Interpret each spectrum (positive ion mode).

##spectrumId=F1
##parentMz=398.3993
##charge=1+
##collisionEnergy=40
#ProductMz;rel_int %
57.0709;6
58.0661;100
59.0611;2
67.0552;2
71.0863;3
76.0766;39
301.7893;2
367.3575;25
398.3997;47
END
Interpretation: C25H52NO2+; most likely C25H51NO2 as [M+H]+. No structure assigned. RT 3.8 min.
Peaks: 57.0709 C4H9+ | 58.0661 C3H8N+ | 76.0766 C3H10NO+ | 398.3997 C25H52NO2+ precursor

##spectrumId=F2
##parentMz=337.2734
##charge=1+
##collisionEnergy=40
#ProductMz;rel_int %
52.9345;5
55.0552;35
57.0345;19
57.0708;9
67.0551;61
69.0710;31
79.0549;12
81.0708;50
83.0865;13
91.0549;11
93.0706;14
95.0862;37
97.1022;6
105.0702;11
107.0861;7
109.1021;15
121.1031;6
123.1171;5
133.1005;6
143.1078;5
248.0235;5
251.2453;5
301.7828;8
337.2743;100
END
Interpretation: The ion is C21H37O3+. RT 3.9 min.
Peaks: 55.0552 C4H7+ | 57.0345 C3H5O+ | 57.0708 C4H9+ | 67.0551 C5H7+ | 69.0710 C5H9+ | 79.0549 C6H7+ | 81.0708 C6H9+ | 83.0865 C6H11+ | 91.0549 C7H7+ | 93.0706 C7H9+ | 95.0862 C7H11+ | 97.1022 C7H13+ | 105.0702 C8H9+ | 107.0861 C8H11+ | 109.1021 C8H13+ | 123.1171 C9H15+ | 143.1078 C8H15O2+ (C13H22O lost) | 337.2743 C21H37O3+ precursor

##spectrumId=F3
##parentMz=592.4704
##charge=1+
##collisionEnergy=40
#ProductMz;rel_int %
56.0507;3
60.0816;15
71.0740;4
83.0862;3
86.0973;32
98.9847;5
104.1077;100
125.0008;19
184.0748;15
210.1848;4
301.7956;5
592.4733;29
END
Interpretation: Lipid LPC O-24:1 (C32H66NO6P, [M+H]+); chains and positions are not fixed. RT 3.9 min.
Peaks: 60.0816 C3H10N+ | 86.0973 C5H12N+ | 98.9847 H4O4P+ | 104.1077 C5H14NO+ | 125.0008 C2H6O4P+ | 184.0748 C5H15NO4P+ | 592.4733 C32H67NO6P+ precursor

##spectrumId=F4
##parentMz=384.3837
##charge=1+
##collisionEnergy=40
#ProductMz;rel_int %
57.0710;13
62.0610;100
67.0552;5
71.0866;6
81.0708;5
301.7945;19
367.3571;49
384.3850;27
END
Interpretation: [M+H]+ of NAE 22:0, C24H49NO2 (rule-based lipid annotation). The spectrum gives chain length, not branching or attachment site. RT 3.9 min.
Peaks: 57.0710 C4H9+ | 62.0610 C2H8NO+ | 67.0552 C5H7+ | 71.0866 C5H11+ | 81.0708 C6H9+ | 384.3850 C24H50NO2+ precursor

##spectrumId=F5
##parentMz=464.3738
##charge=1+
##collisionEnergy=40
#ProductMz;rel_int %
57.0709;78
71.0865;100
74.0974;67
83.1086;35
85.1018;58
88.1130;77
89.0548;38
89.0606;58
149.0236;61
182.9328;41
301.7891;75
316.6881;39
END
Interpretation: The ion is C28H50NO4+. RT 3.9 min.
Peaks: 57.0709 C4H9+ | 71.0865 C5H11+ | 85.1018 C6H13+ | 149.0236 C8H5O3+

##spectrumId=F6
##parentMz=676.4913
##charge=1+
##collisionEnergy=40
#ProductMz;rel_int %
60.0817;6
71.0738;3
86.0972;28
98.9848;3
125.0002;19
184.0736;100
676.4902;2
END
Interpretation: Fragments are those of a phosphatidylcholine. Mass fits PC 28:1, C36H70NO8P, as [M+H]+. Only the total of carbons and double bonds is known. RT 3.9 min.
Peaks: 60.0817 C3H10N+ | 86.0972 C5H12N+ | 125.0002 C2H6O4P+ | 184.0736 C5H15NO4P+ | 676.4902 C36H71NO8P+ precursor

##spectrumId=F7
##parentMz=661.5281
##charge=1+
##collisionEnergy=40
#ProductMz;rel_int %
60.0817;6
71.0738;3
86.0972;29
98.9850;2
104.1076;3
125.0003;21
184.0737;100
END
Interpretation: [M+H]+ of SM 31:1;O2, C36H73N2O6P (rule-based lipid annotation). Only the total of carbons and double bonds is known. RT 3.9 min.
Peaks: 60.0817 C3H10N+ | 86.0972 C5H12N+ | 125.0003 C2H6O4P+ | 184.0737 C5H15NO4P+

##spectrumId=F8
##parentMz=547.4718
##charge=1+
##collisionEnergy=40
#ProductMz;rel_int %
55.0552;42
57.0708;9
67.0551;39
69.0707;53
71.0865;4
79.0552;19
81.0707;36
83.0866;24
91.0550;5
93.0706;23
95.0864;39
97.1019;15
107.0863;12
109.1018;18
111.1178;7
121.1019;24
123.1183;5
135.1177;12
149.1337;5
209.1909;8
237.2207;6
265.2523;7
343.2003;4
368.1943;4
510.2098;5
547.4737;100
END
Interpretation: C35H63O4+; most likely C35H64O5 as [M+H-H2O]+. No structure assigned. RT 4.0 min.
Peaks: 55.0552 C4H7+ | 57.0708 C4H9+ | 67.0551 C5H7+ | 69.0707 C5H9+ | 71.0865 C5H11+ | 79.0552 C6H7+ | 81.0707 C6H9+ | 83.0866 C6H11+ | 91.0550 C7H7+ | 93.0706 C7H9+ | 95.0864 C7H11+ | 97.1019 C7H13+ | 107.0863 C8H11+ | 109.1018 C8H13+ | 111.1178 C8H15+ | 121.1019 C9H13+ | 123.1183 C9H15+ | 135.1177 C10H15+ | 149.1337 C11H17+ | 209.1909 C14H25O+ | 547.4737 C35H63O4+ precursor

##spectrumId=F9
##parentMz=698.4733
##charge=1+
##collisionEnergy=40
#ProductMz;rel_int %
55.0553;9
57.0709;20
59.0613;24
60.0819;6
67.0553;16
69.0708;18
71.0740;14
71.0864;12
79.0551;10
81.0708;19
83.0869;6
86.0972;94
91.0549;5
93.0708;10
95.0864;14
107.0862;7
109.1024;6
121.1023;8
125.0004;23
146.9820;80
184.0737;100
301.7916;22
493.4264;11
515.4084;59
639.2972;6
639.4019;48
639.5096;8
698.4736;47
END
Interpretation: The ion is C36H70NNaO8P+. RT 4.0 min.
Peaks: 55.0553 C4H7+ | 57.0709 C4H9+ | 60.0819 C3H10N+ | 67.0553 C5H7+ | 69.0708 C5H9+ | 71.0864 C5H11+ | 79.0551 C6H7+ | 81.0708 C6H9+ | 83.0869 C6H11+ | 86.0972 C5H12N+ | 91.0549 C7H7+ | 93.0708 C7H9+ | 95.0864 C7H11+ | 107.0862 C8H11+ | 109.1024 C8H13+ | 121.1023 C9H13+ | 146.9820 C2H5NaO4P+ | 493.4264 C29H58NaO4+ | 639.4019 C33H61NaO8P+ (C3H9N lost) | 698.4736 C36H70NNaO8P+ precursor

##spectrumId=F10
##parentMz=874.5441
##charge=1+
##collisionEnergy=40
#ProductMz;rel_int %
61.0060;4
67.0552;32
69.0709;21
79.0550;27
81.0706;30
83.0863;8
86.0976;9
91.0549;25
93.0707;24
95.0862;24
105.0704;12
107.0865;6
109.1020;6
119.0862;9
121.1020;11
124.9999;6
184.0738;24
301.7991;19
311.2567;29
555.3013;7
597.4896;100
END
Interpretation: phosphatidylinositol; PI 36:5; C45H77O13P; [M+NH4]+. RT 4.0 min.
Peaks: 67.0552 C5H7+ | 69.0709 C5H9+ | 79.0550 C6H7+ | 81.0706 C6H9+ | 83.0863 C6H11+ | 91.0549 C7H7+ | 93.0707 C7H9+ | 95.0862 C7H11+ | 105.0704 C8H9+ | 107.0865 C8H11+ | 109.1020 C8H13+ | 119.0862 C9H11+ | 121.1020 C9H13+

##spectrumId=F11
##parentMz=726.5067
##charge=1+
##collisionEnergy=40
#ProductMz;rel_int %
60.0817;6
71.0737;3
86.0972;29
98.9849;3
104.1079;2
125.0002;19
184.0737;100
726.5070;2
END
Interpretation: PC 32:4, C40H72NO8P, [M+H]+; phosphatidylcholine by its class-specific fragments. RT 4.0 min.
Peaks: 60.0817 C3H10N+ | 86.0972 C5H12N+ | 125.0002 C2H6O4P+ | 184.0737 C5H15NO4P+ | 726.5070 C40H73NO8P+ precursor

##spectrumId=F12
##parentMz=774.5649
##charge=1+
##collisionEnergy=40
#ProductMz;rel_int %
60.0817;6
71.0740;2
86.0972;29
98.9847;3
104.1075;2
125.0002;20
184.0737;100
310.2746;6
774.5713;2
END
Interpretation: The ion is C42H81NO9P+. Likely class: Glycerophospholipids. RT 4.0 min.
Peaks: 60.0817 C3H10N+ | 86.0972 C5H12N+ | 125.0002 C2H6O4P+ | 184.0737 C5H15NO4P+ | 774.5713 C42H81NO9P+ precursor

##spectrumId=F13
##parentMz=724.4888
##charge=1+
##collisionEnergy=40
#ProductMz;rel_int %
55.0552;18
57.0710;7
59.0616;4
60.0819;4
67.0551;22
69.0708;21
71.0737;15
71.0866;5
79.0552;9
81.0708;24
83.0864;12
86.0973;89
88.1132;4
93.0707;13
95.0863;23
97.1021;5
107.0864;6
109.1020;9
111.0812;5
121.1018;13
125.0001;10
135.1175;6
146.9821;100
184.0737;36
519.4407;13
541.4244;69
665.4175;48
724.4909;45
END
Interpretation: Lipid PC 30:2 (C38H72NO8P, [M+Na]+); chains and positions are not fixed. RT 4.1 min.
Peaks: 55.0552 C4H7+ | 57.0710 C4H9+ | 67.0551 C5H7+ | 69.0708 C5H9+ | 71.0866 C5H11+ | 79.0552 C6H7+ | 81.0708 C6H9+ | 83.0864 C6H11+ | 86.0973 C5H12N+ | 88.1132 C5H14N+ | 93.0707 C7H9+ | 95.0863 C7H11+ | 97.1021 C7H13+ | 107.0864 C8H11+ | 109.1020 C8H13+ | 111.0812 C7H11O+ | 121.1018 C9H13+ | 135.1175 C10H15+ | 146.9821 C2H5NaO4P+ | 519.4407 C31H60NaO4+ | 665.4175 C35H63NaO8P+ (C3H9N lost) | 724.4909 C38H72NNaO8P+ precursor

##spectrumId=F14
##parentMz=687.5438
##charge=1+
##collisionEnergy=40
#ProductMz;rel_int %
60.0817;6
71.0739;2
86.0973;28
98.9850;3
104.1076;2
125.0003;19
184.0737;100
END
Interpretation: Fragments are those of a sphingomyelin. Mass fits SM 33:2;O2, C38H75N2O6P, as [M+H]+. Only the total of carbons and double bonds is known. RT 4.1 min.
Peaks: 60.0817 C3H10N+ | 86.0973 C5H12N+ | 125.0003 C2H6O4P+ | 184.0737 C5H15NO4P+

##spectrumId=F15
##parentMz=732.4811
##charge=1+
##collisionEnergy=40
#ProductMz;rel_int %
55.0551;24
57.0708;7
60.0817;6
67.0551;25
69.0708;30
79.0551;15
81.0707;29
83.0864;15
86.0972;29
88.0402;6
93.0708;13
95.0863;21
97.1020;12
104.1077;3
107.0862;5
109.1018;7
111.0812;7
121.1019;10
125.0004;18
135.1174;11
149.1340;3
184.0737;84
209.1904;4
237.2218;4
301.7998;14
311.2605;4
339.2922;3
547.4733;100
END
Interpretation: [M+H]+ of PS 32:2, C38H70NO10P (rule-based lipid annotation). RT 4.1 min.
Peaks: 55.0551 C4H7+ | 57.0708 C4H9+ | 67.0551 C5H7+ | 69.0708 C5H9+ | 79.0551 C6H7+ | 81.0707 C6H9+ | 83.0864 C6H11+ | 88.0402 C3H6NO2+ | 93.0708 C7H9+ | 95.0863 C7H11+ | 97.1020 C7H13+ | 107.0862 C8H11+ | 109.1018 C8H13+ | 111.0812 C7H11O+ | 121.1019 C9H13+ | 135.1174 C10H15+

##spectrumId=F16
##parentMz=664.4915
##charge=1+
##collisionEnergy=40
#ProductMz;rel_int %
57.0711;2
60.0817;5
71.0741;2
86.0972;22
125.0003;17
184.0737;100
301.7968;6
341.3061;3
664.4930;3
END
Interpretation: Lipid: PC 27:0 (C35H70NO8P, [M+H]+). RT 4.1 min.
Peaks: 60.0817 C3H10N+ | 86.0972 C5H12N+ | 125.0003 C2H6O4P+ | 184.0737 C5H15NO4P+ | 664.4930 C35H71NO8P+ precursor

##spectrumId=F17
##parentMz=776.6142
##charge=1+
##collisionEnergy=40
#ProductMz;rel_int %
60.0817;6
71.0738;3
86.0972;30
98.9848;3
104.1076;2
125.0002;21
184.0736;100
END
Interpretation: Lipid PC 35:0 (C43H86NO8P, [M+H]+); chains and positions are not fixed. RT 4.1 min.
Peaks: 60.0817 C3H10N+ | 86.0972 C5H12N+ | 125.0002 C2H6O4P+ | 184.0736 C5H15NO4P+

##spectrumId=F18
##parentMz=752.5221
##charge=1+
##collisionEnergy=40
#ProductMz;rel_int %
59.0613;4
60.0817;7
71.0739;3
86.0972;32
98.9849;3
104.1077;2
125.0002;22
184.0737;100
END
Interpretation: Fragments are those of a phosphatidylcholine. Mass fits PC 34:5, C42H74NO8P, as [M+H]+. RT 4.1 min.
Peaks: 60.0817 C3H10N+ | 86.0972 C5H12N+ | 125.0002 C2H6O4P+ | 184.0737 C5H15NO4P+

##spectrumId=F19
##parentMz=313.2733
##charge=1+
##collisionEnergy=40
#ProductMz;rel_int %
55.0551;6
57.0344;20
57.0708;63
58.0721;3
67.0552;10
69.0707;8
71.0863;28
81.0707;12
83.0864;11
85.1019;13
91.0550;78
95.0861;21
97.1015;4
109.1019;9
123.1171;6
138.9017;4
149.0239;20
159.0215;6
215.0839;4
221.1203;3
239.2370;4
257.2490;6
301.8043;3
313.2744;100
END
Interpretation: The ion is C19H37O3+. Possibly formed in the source. RT 4.1 min.
Peaks: 55.0551 C4H7+ | 57.0344 C3H5O+ | 57.0708 C4H9+ | 67.0552 C5H7+ | 69.0707 C5H9+ | 71.0863 C5H11+ | 81.0707 C6H9+ | 83.0864 C6H11+ | 85.1019 C6H13+ | 91.0550 C7H7+ | 95.0861 C7H11+ | 97.1015 C7H13+ | 109.1019 C8H13+ | 123.1171 C9H15+ (C10H22O3 lost) | 257.2490 C16H33O2+ (C3H4O lost) | 313.2744 C19H37O3+ precursor

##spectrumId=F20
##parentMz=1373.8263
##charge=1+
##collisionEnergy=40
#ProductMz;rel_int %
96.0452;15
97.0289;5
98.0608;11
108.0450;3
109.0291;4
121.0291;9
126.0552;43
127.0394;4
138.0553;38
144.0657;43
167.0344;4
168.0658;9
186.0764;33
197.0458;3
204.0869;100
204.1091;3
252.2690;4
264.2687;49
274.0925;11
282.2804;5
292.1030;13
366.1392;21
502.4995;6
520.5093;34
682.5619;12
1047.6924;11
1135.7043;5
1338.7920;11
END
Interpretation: C65H121N4O26+; most likely C65H117N3O26 as [M+NH4]+. No structure assigned. RT 4.1 min.
Candidates for C65H117N3O26 [M+NH4]+, with the chance of each: 0.44 GM2 d18:1/16:0, CCCCCCCCCCCCCC=CC(O)C(COC1OC(CO)C(OC2OC(CO)C(OC3OC(CO)C(O)C(O)C3NC(C)=O)C(OC3(C(=O)O)CC(O)C(NC(C)=O)C(C(O)C(O)CO)O3)C2O)C(O)C1O)NC(=O)CCCCCCCCCCCCCCC | 0.06 GM2 d20:1/14:0, CCCCCCCCCCCCCCCC=CC(O)C(COC1OC(CO)C(OC2OC(CO)C(OC3OC(CO)C(O)C(O)C3NC(C)=O)C(OC3(C(=O)O)CC(O)C(NC(C)=O)C(C(O)C(O)CO)O3)C2O)C(O)C1O)NC(=O)CCCCCCCCCCCCC | 0.50 something else
Peaks: 96.0452 C5H6NO+ | 97.0289 C5H5O2+ | 98.0608 C5H8NO+ | 109.0291 C6H5O2+ | 121.0291 C7H5O2+ | 126.0552 C6H8NO2+ | 138.0553 C7H8NO2+ | 144.0657 C6H10NO3+ | 167.0344 C8H7O4+ | 168.0658 C8H10NO3+ | 186.0764 C8H12NO4+ | 274.0925 C9H14N4O6+• | 282.2804 C18H36NO+ | 292.1030 C9H16N4O7+• | 366.1392 C24H18N2O2+• | 1047.6924 C55H99O18+

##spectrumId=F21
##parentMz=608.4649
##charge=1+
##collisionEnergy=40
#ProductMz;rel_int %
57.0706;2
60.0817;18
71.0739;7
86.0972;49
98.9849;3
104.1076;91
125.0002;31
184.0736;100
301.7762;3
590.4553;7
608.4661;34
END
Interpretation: LPC 24:0, C32H66NO7P, [M+H]+; lysophosphatidylcholine by its class-specific fragments. RT 4.1 min.
Peaks: 60.0817 C3H10N+ | 86.0972 C5H12N+ | 104.1076 C5H14NO+ | 125.0002 C2H6O4P+ | 184.0736 C5H15NO4P+ | 608.4661 C32H67NO7P+ precursor

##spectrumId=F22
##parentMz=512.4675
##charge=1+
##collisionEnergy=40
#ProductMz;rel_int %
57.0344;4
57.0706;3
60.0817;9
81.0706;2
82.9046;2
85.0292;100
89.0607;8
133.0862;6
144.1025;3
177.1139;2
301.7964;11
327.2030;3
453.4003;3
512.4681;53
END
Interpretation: The ion is C31H62NO4+. RT 4.2 min.
Peaks: 60.0817 C3H10N+ | 85.0292 C4H5O2+ | 512.4681 C31H62NO4+ precursor

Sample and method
Organism: Homo sapiens; Rickettsia parkeri
Mass spectrometer: Thermo Q Exactive HF hybrid Orbitrap
Time: 4 days
Material: A549 cells
Treatment: Rickettsia parkeri infection
Strain: A549
Project: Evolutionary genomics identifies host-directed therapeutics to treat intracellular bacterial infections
